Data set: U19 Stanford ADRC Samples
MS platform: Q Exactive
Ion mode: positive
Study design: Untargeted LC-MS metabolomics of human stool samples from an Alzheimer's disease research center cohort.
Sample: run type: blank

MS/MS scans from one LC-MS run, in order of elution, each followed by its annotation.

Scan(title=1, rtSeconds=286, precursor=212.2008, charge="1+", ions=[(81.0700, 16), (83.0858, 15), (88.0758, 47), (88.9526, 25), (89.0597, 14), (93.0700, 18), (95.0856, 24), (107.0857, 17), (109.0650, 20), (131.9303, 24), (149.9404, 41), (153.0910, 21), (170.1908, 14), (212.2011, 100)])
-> Composition C13H26NO+; not identified further.
Peak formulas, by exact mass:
- 81.0700 C6H9+
- 83.0858 C6H11+
- 93.0700 C7H9+
- 95.0856 C7H11+
- 107.0857 C8H11+
- 109.0650 C7H9O+
- 170.1908 C11H24N+ (C2H2O lost)
- 212.2011 precursor

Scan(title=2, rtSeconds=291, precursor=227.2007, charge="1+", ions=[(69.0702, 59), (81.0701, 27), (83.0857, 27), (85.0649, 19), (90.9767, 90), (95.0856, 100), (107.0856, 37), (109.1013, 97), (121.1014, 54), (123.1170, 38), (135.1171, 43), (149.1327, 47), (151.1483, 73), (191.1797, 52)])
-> Likely formula C14H26O2 ([M+H]+, ion C14H27O2+).
Peak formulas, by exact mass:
- 69.0702 C5H9+
- 81.0701 C6H9+
- 83.0857 C6H11+
- 85.0649 C5H9O+
- 95.0856 C7H11+
- 107.0856 C8H11+
- 109.1013 C8H13+
- 121.1014 C9H13+
- 123.1170 C9H15+
- 149.1327 C11H17+ (C3H10O2 lost)
- 151.1483 C11H19+ (C3H8O2 lost)
- 191.1797 C14H23+ (2 H2O lost)

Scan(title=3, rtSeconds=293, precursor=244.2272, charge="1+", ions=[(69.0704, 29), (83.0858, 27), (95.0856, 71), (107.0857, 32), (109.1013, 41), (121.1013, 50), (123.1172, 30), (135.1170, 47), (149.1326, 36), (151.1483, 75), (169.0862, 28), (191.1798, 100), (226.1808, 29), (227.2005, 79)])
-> Composition C14H30NO2+; not identified further.
Peak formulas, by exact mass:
- 69.0704 C5H9+
- 83.0858 C6H11+
- 95.0856 C7H11+
- 107.0857 C8H11+
- 109.1013 C8H13+
- 121.1013 C9H13+
- 123.1172 C9H15+
- 149.1326 C11H17+ (C3H13NO2 lost)
- 151.1483 C11H19+ (C3H11NO2 lost)
- 191.1798 C14H23+ (2 H2O + NH3 lost)
- 227.2005 C14H27O2+ (NH3 lost)

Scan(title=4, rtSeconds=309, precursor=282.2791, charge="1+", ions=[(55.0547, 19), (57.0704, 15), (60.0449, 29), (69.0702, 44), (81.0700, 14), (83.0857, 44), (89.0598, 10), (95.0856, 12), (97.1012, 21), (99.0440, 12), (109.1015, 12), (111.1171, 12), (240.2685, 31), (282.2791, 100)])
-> Composition C18H36NO+; not identified further.
Candidates, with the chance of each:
- N-[(E)-hexadec-2-enyl]acetamide, CCCCCCCCCCCCCC=CCNC(C)=O as [M+H]+: 0.25
- N-[(2S,3R)-3-hydroxyhexadecan-2-yl]acetamide, CCCCCCCCCCCCCC(O)C(C)NC(C)=O as [M+H-H2O]+: 0.08
- something else: 0.67
Peak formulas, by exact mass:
- 55.0547 C4H7+
- 57.0704 C4H9+
- 60.0449 C2H6NO+
- 69.0702 C5H9+
- 81.0700 C6H9+
- 83.0857 C6H11+
- 95.0856 C7H11+
- 97.1012 C7H13+
- 109.1015 C8H13+
- 111.1171 C8H15+
- 240.2685 C16H34N+ (C2H2O lost)
- 282.2791 precursor

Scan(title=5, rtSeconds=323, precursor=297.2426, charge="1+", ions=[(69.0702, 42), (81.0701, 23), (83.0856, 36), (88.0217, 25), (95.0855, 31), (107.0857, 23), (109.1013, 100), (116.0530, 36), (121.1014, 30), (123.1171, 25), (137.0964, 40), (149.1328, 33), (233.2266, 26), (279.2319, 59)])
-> Composition C18H33O3+; not identified further.
Peak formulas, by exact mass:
- 69.0702 C5H9+
- 81.0701 C6H9+
- 83.0856 C6H11+
- 95.0855 C7H11+
- 107.0857 C8H11+
- 109.1013 C8H13+
- 121.1014 C9H13+
- 123.1171 C9H15+
- 137.0964 C9H13O+
- 149.1328 C11H17+
- 233.2266 C17H29+ (CH2O2 + H2O lost)
- 279.2319 C18H31O2+ (H2O lost)

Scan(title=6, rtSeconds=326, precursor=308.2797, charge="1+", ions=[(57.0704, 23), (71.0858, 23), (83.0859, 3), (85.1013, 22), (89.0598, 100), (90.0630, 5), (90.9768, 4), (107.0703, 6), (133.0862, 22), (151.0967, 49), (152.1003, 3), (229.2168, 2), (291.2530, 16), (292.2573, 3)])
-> Likely formula C16H34O4 ([M+NH4]+, ion C16H38NO4+). Class: Organooxygen compounds.
Candidates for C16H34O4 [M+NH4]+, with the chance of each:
- 2-[2-(2-decoxyethoxy)ethoxy]ethanol, CCCCCCCCCCOCCOCCOCCO: 0.49
- 2-[2-[2-(8-methylnonoxy)ethoxy]ethoxy]ethanol, CC(C)CCCCCCCOCCOCCOCCO: 0.14
- 2-[2-[2-(3-methylnonoxy)ethoxy]ethoxy]ethanol, CCCCCCC(C)CCOCCOCCOCCO: 0.06
- 2-[2-[2-(7-methylnonoxy)ethoxy]ethoxy]ethanol, CCC(C)CCCCCCOCCOCCOCCO: 0.04
- something else: 0.27
Peak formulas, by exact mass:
- 57.0704 C4H9+
- 71.0858 C5H11+
- 85.1013 C6H13+
- 107.0703 C4H11O3+
- 151.0967 C6H15O4+
- 291.2530 C16H35O4+ (NH3 lost)

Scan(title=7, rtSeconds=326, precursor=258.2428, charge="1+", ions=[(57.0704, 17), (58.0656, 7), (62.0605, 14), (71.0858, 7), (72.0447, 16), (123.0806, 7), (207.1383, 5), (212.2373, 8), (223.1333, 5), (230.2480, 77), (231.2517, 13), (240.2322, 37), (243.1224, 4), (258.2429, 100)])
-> Likely formula C15H31NO2 ([M+H]+, ion C15H32NO2+). Class: Carboxylic acids and derivatives.
Candidates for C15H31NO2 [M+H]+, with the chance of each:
- CCCCCCCCCCCCN(C=O)CCO (in silico): 0.20
- something else: 0.80
Peak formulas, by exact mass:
- 57.0704 C4H9+
- 58.0656 C3H8N+
- 62.0605 C2H8NO+
- 71.0858 C5H11+
- 72.0447 C3H6NO+
- 123.0806 C8H11O+
- 212.2373 C14H30N+ (CH2O2 lost)
- 230.2480 C14H32NO+ (CO lost)
- 240.2322 C15H30NO+ (H2O lost)
- 258.2429 precursor

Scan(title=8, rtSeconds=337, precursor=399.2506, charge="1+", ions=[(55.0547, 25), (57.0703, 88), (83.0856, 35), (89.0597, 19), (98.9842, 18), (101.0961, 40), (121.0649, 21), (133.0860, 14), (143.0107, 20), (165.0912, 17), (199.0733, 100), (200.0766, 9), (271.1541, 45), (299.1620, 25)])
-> C18H39O7P, seen as [M+H]+; assigned to Tri(butoxyethyl)phosphate, CCCCOCCOP(=O)(OCCOCCCC)OCCOCCCC. Class: Organic phosphoric acids and derivatives.
Candidates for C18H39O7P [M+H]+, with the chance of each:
- Tri(butoxyethyl)phosphate, CCCCOCCOP(=O)(OCCOCCCC)OCCOCCCC: 0.93
- something else: 0.07
Peak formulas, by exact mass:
- 55.0547 C4H7+
- 57.0703 C4H9+ (*CCCC)
- 83.0856 C6H11+
- 89.0597 C4H9O2+
- 98.9842 H4O4P+
- 101.0961 C6H13O+ (*CCOCCCC)
- 121.0649 C8H9O+
- 133.0860 C6H13O3+
- 143.0107 C2H8O5P+
- 165.0912 C10H13O2+
- 199.0733 C6H16O5P+
- 299.1620 C12H28O6P+ (*OP(=O)(OCCOCCCC)OCCOCCCC)

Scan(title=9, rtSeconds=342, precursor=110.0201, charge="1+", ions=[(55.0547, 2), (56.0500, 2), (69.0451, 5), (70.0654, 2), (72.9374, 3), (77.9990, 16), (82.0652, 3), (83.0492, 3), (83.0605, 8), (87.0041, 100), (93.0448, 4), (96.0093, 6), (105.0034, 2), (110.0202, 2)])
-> No annotation.

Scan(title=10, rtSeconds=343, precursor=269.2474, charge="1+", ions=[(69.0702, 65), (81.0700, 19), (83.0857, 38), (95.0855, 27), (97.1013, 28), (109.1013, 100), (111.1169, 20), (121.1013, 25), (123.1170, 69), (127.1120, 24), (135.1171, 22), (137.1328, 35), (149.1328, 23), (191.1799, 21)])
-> Likely formula C17H32O2 ([M+H]+, ion C17H33O2+).
Candidates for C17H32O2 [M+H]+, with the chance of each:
- CC(O)CC1C(C)(O)CCC2C(C)(C)CCCC21C: 0.16
- something else: 0.84
Peak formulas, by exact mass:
- 69.0702 C5H9+
- 81.0700 C6H9+
- 83.0857 C6H11+
- 95.0855 C7H11+
- 97.1013 C7H13+
- 109.1013 C8H13+
- 111.1169 C8H15+
- 121.1013 C9H13+
- 123.1170 C9H15+
- 127.1120 C8H15O+
- 135.1171 C10H15+
- 137.1328 C10H17+
- 191.1799 C14H23+ (C3H10O2 lost)

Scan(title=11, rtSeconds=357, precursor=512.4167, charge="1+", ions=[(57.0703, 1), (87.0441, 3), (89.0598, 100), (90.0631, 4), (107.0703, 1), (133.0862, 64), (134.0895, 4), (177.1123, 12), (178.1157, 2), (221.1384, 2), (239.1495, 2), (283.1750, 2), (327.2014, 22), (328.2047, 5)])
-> Likely formula C26H54O8 ([M+NH4]+, ion C26H58NO8+).
Candidates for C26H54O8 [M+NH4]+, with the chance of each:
- Dodecylheptaglycol, CCCCCCCCCCCCOCCOCCOCCOCCOCCOCCOCCO: 0.30
- CCCCCCCCCCC(C)OCCOCCOCCOCCOCCOCCOCCO (in silico): 0.05
- something else: 0.65
Peak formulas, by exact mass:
- 89.0598 C4H9O2+
- 133.0862 C6H13O3+
- 177.1123 C8H17O4+
- 327.2014 C14H31O8+

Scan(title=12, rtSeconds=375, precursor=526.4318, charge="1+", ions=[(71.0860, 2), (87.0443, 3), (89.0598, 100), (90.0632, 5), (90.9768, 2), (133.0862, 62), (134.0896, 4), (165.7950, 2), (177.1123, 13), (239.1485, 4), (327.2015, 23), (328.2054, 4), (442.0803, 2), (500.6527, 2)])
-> Likely formula C27H56O8 ([M+NH4]+, ion C27H60NO8+). Class: Organooxygen compounds.
Candidates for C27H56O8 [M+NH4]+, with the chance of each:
- CCCCCCCCCCCCCOCCOCCOCCOCCOCCOCCOCCO: 0.19
- CCCCCCCCCCCC(C)OCCOCCOCCOCCOCCOCCOCCO (in silico): 0.10
- something else: 0.71
Peak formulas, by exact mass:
- 327.2015 C14H31O8+

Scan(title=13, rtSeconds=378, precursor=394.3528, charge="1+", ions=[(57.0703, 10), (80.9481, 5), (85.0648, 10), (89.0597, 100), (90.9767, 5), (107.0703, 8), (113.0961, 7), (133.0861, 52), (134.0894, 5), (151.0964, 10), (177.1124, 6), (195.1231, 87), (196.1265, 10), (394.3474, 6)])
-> Likely formula C21H44O5 ([M+NH4]+, ion C21H48NO5+). Class: Organooxygen compounds.
Candidates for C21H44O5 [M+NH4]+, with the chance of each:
- 2-[2-[2-(2-tridecoxyethoxy)ethoxy]ethoxy]ethanol, CCCCCCCCCCCCCOCCOCCOCCOCCO: 0.13
- 2-[2-[2-(2-tridecan-7-yloxyethoxy)ethoxy]ethoxy]ethanol, CCCCCCC(CCCCCC)OCCOCCOCCOCCO: 0.06
- CCCCCCCCCCCC(C)OCCOCCOCCOCCO (in silico): 0.04
- something else: 0.77
Peak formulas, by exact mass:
- 57.0703 C4H9+
- 85.0648 C5H9O+
- 107.0703 C4H11O3+
- 113.0961 C7H13O+
- 151.0964 C6H15O4+
- 195.1231 C8H19O5+

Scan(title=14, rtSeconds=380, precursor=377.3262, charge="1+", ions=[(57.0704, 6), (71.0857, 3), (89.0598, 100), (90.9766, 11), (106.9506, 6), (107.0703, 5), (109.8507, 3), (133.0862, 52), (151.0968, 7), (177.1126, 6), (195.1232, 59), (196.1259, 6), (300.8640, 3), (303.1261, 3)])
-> Likely formula C21H44O5 ([M+H]+, ion C21H45O5+).
Candidates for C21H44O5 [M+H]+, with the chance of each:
- 2-[2-[2-(2-tridecoxyethoxy)ethoxy]ethoxy]ethanol, CCCCCCCCCCCCCOCCOCCOCCOCCO: 0.46
- 2-[2-[2-[2-(11-methyldodecoxy)ethoxy]ethoxy]ethoxy]ethanol, CC(C)CCCCCCCCCCOCCOCCOCCOCCO: 0.03
- something else: 0.51
Peak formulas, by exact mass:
- 57.0704 C4H9+
- 107.0703 C4H11O3+
- 151.0968 C6H15O4+
- 195.1232 C8H19O5+

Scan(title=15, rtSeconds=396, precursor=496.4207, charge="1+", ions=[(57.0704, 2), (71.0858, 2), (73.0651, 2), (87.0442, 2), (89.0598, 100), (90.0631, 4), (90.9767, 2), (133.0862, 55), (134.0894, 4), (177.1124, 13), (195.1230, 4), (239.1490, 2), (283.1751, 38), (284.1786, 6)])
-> Likely formula C26H54O7 ([M+NH4]+, ion C26H58NO7+). Class: Organooxygen compounds.
Candidates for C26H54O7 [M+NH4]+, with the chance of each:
- 3,6,9,12,15,18-Hexaoxadotriacontan-1-ol, CCCCCCCCCCCCCCOCCOCCOCCOCCOCCOCCO: 0.30
- CCCCCCCCCCCCC(C)OCCOCCOCCOCCOCCOCCO (in silico): 0.07
- something else: 0.63
Peak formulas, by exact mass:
- 283.1751 C12H27O7+

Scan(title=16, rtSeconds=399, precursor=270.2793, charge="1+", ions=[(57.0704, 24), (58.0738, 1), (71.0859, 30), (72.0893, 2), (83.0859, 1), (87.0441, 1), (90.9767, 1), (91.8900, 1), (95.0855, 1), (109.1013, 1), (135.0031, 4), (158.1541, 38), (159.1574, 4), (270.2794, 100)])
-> Likely formula C17H35NO ([M+H]+, ion C17H36NO+).
Candidates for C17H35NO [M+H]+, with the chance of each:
- N,N-bis(2-ethylhexyl)formamide, CCCCC(CC)CN(C=O)CC(CC)CCCC: 0.28
- N,N-dioctylformamide, CCCCCCCCN(C=O)CCCCCCCC: 0.06
- N-octylnonanamide, CCCCCCCCNC(=O)CCCCCCCC: 0.04
- something else: 0.62
Peak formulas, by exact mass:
- 57.0704 C4H9+
- 71.0859 C5H11+
- 158.1541 C9H20NO+
- 270.2794 precursor

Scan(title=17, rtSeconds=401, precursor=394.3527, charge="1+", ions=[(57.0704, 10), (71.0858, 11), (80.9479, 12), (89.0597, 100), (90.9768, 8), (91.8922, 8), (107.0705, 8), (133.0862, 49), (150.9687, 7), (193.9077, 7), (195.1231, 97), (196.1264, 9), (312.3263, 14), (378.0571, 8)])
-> Likely formula C21H44O5 ([M+NH4]+, ion C21H48NO5+). Class: Organooxygen compounds.
Candidates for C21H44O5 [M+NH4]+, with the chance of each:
- 2-[2-[2-(2-tridecoxyethoxy)ethoxy]ethoxy]ethanol, CCCCCCCCCCCCCOCCOCCOCCOCCO: 0.13
- 2-[2-[2-(2-tridecan-7-yloxyethoxy)ethoxy]ethoxy]ethanol, CCCCCCC(CCCCCC)OCCOCCOCCOCCO: 0.06
- CCCCCCCCCCCC(C)OCCOCCOCCOCCO (in silico): 0.04
- something else: 0.77
Peak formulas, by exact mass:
- 57.0704 C4H9+
- 71.0858 C5H11+
- 107.0705 C4H11O3+
- 195.1231 C8H19O5+
- 312.3263 C20H42NO+ (CH6O4 lost)

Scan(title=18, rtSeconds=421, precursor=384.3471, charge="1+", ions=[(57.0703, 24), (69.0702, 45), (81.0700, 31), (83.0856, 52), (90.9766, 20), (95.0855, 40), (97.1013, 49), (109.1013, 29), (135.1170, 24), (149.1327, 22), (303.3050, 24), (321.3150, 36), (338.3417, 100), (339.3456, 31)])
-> Likely formula C23H45NO3 ([M+H]+, ion C23H46NO3+).
Peak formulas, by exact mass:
- 57.0703 C4H9+
- 69.0702 C5H9+
- 81.0700 C6H9+
- 83.0856 C6H11+
- 95.0855 C7H11+
- 97.1013 C7H13+
- 109.1013 C8H13+
- 135.1170 C10H15+
- 149.1327 C11H17+
- 303.3050 C22H39+ (CH7NO3 lost)
- 321.3150 C22H41O+ (CH5NO2 lost)
- 338.3417 C22H44NO+ (CH2O2 lost)

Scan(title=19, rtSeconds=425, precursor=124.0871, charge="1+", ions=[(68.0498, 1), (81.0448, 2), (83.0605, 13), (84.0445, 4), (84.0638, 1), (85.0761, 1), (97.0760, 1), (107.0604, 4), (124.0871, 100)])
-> Composition C6H10N3+; not identified further.
Peak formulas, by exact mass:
- 68.0498 C4H6N+ (C2H4N2 lost)
- 81.0448 C4H5N2+ (C2H5N lost)
- 83.0605 C4H7N2+ (C2H3N lost)
- 97.0760 C5H9N2+ (HCN lost)
- 107.0604 C6H7N2+ (NH3 lost)
- 124.0871 precursor

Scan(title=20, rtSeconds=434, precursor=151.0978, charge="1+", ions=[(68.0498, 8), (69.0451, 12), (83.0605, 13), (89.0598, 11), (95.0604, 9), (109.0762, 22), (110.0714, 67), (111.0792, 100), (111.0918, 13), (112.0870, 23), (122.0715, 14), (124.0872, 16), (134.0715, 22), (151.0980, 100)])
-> Composition C7H11N4+; not identified further.
Peak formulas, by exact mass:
- 68.0498 C4H6N+ (C3H5N3 lost)
- 69.0451 C3H5N2+ (C4H6N2 lost)
- 83.0605 C4H7N2+ (C3H4N2 lost)
- 95.0604 C5H7N2+ (C2H4N2 lost)
- 109.0762 C6H9N2+ (CH2N2 lost)
- 110.0714 C5H8N3+ (C2H3N lost)
- 111.0918 C6H11N2+ (CN2 lost)
- 112.0870 C5H10N3+ (C2HN lost)
- 122.0715 C6H8N3+ (CH3N lost)
- 124.0872 C6H10N3+ (HCN lost)
- 134.0715 C7H8N3+ (NH3 lost)
- 151.0980 precursor
